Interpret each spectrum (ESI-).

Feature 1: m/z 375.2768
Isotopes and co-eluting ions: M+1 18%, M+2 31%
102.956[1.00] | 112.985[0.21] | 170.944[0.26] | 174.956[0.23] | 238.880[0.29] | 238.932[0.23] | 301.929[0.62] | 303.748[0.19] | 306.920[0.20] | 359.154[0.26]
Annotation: Unassigned. Observed at 169 s. Energy setting: 25.

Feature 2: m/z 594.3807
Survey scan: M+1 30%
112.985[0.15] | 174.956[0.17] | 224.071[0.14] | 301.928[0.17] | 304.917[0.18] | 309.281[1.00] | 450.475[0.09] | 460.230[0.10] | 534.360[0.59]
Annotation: Level 3: LPC 20:1 | C28H56NO7P | [M+HCOO]-. Observed at 175 s. Energy setting: 25.
Peaks:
  309.281 C20H37O2-
  224.071 C7H15NO5P-

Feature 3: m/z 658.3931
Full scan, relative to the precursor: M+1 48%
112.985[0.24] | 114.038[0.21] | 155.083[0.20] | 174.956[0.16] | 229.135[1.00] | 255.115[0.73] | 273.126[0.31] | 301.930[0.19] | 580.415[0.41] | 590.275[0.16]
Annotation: Not annotated. Observed at 176 s. Energy setting: 25.

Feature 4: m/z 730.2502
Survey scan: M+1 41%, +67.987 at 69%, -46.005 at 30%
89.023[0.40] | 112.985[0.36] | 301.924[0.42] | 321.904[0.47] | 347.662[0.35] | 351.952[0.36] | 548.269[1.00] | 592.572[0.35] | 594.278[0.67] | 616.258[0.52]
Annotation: Unassigned. Observed at 200 s. Energy setting: 25.

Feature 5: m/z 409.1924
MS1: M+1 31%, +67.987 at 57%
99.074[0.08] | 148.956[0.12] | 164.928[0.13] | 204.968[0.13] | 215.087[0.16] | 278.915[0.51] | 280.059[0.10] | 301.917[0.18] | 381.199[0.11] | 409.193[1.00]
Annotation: No confident match or formula. Observed at 201 s. Energy setting: 25.

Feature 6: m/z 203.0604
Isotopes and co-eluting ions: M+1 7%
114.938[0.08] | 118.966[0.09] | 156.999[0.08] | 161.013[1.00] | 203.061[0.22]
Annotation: Unassigned. Observed at 202 s. Energy setting: 25.

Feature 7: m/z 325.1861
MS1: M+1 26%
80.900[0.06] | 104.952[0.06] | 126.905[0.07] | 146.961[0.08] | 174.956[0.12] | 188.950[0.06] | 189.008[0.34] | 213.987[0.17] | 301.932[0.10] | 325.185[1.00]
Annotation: Not annotated. Observed at 205 s. Energy setting: 25.

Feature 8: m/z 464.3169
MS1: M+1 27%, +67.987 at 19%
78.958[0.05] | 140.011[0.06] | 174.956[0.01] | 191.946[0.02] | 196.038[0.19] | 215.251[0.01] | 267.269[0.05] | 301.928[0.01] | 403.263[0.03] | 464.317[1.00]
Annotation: Ion formula C23H47NO6P-; adduct and structure open. Class: Glycerophospholipids. Confidence 1.00. Observed at 206 s. Energy setting: 25.
Peaks:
  464.317 C23H47NO6P- precursor
  403.263 C21H40O5P- (C2H7NO lost)
  267.269 C18H35O-
  196.038 C5H11NO5P-

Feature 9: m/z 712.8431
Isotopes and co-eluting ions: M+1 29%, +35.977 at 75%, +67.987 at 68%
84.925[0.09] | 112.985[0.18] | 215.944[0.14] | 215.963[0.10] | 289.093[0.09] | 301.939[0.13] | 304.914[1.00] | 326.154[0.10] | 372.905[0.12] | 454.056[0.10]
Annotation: No annotation. Observed at 212 s. Energy setting: 25.

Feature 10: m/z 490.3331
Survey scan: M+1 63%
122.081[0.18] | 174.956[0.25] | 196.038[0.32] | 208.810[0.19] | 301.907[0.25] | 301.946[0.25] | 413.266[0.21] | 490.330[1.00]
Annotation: No annotation. Observed at 223 s. Energy setting: 25.

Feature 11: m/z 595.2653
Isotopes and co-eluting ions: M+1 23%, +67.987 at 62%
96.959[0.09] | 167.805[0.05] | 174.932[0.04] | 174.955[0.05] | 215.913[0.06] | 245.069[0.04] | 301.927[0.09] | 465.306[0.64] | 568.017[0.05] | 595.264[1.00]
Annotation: Not annotated. Observed at 224 s. Energy setting: 25.

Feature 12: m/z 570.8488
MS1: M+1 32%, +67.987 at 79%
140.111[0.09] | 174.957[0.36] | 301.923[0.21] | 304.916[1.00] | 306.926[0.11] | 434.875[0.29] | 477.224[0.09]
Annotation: No confident match or formula. Observed at 230 s. Energy setting: 25.

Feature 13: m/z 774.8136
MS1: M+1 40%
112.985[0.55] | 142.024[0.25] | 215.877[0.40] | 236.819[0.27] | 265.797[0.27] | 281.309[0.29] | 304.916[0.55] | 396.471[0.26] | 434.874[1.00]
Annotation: No annotation. Observed at 244 s. Energy setting: 25.

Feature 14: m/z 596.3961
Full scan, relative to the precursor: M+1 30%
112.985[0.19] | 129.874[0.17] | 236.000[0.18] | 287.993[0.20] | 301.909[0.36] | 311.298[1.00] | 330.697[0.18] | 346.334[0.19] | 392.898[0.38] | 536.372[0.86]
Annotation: lysophosphatidylcholine; LPC 20:0; C28H58NO7P; [M+HCOO]-. Observed at 245 s. Energy setting: 25.
Peaks:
  346.334 C20H44NO3-

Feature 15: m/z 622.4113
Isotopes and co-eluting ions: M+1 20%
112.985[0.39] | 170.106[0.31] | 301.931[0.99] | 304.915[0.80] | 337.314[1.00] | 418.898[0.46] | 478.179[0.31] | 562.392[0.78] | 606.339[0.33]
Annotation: lysophosphatidylcholine; LPC 22:1; C30H60NO7P; [M+HCOO]-. Observed at 248 s. Energy setting: 25.

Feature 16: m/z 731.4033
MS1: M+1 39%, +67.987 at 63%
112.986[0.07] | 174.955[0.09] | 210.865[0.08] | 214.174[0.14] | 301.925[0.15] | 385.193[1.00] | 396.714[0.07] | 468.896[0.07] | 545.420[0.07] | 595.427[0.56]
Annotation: Not annotated. Observed at 258 s. Energy setting: 25.

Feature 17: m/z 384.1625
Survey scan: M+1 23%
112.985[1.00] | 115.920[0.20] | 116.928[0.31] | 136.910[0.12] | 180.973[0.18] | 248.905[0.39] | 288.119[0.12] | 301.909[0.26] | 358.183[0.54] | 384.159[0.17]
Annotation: Not annotated. Observed at 259 s. Energy setting: 25.

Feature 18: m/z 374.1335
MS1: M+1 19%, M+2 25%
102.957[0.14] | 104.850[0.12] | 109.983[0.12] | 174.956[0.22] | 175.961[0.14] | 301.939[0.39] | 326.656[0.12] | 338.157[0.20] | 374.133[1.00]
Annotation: Not annotated. Observed at 260 s. Energy setting: 25.

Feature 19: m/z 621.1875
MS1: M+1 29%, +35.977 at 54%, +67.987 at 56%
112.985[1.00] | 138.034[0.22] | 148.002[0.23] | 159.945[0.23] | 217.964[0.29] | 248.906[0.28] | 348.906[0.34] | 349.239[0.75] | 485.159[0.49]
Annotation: Unassigned. Observed at 271 s. Energy setting: 25.

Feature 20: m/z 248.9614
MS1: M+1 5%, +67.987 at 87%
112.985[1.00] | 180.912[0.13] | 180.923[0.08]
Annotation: Unassigned. Observed at 279 s. Energy setting: 25.

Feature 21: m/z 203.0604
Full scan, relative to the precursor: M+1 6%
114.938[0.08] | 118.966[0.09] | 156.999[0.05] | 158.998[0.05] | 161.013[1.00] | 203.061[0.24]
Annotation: Unassigned. Observed at 280 s. Energy setting: 25.

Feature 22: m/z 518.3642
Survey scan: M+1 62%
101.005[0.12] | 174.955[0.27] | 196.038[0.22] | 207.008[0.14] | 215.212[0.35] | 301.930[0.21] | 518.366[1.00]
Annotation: Unassigned. Observed at 312 s. Energy setting: 25.

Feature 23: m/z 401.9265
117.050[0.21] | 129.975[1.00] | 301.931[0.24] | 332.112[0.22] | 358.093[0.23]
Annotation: Unknown. Observed at 314 s. Energy setting: 25.

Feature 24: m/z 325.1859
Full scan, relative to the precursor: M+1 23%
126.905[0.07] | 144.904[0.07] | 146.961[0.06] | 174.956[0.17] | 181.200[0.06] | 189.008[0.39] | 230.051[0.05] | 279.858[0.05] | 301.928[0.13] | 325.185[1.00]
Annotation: Unknown. Observed at 321 s. Energy setting: 25.

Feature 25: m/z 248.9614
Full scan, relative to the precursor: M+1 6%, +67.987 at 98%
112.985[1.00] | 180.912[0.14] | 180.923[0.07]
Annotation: No confident match or formula. Observed at 338 s. Energy setting: 25.

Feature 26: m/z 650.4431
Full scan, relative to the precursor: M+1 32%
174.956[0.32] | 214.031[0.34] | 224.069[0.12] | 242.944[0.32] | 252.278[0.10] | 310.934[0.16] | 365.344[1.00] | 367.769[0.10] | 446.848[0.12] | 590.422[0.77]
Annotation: lysophosphatidylcholine; LPC 24:1; C32H64NO7P; [M+HCOO]-. Observed at 366 s. Energy setting: 25.
Peaks:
  590.422 C31H61NO7P- (C2H4O2 lost)
  365.344 C24H45O2-
  224.069 C7H15NO5P-

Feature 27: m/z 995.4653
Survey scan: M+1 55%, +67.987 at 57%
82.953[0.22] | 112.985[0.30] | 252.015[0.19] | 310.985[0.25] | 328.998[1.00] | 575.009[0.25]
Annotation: No annotation. Observed at 366 s. Energy setting: 25.

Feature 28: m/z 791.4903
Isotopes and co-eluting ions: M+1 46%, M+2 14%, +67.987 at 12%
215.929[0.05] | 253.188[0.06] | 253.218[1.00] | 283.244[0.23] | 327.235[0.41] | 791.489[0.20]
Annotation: Level 3: PG 16:1_22:6 | C44H73O10P | [M-H]-. Observed at 371 s. Energy setting: 25.
Peaks:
  791.489 C44H72O10P- precursor
  327.235 C22H31O2-
  283.244 C21H31-
  253.218 C16H29O2-

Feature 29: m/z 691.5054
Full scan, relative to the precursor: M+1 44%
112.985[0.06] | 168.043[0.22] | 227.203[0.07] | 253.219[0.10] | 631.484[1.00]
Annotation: [M+HCOO]- of SM 30:1;O2, C35H71N2O6P (rule-based lipid annotation). Observed at 373 s. Energy setting: 25.
Peaks:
  631.484 C34H68N2O6P- (C2H4O2 lost)
  227.203 C14H27O2-
  168.043 C4H11NO4P-

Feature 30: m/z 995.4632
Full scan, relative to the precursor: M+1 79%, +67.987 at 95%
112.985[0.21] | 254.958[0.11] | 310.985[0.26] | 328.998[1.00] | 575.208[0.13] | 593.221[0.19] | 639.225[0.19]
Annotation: No annotation. Observed at 373 s. Energy setting: 25.

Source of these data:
Organism or sample type: Homo sapiens
Acquired on: ABI Sciex 6600 TripleTOF
Study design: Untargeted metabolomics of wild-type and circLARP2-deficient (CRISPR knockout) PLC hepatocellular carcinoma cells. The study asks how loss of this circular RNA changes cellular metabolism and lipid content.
Material: Cultured cells
Genotype: wild type
Strain: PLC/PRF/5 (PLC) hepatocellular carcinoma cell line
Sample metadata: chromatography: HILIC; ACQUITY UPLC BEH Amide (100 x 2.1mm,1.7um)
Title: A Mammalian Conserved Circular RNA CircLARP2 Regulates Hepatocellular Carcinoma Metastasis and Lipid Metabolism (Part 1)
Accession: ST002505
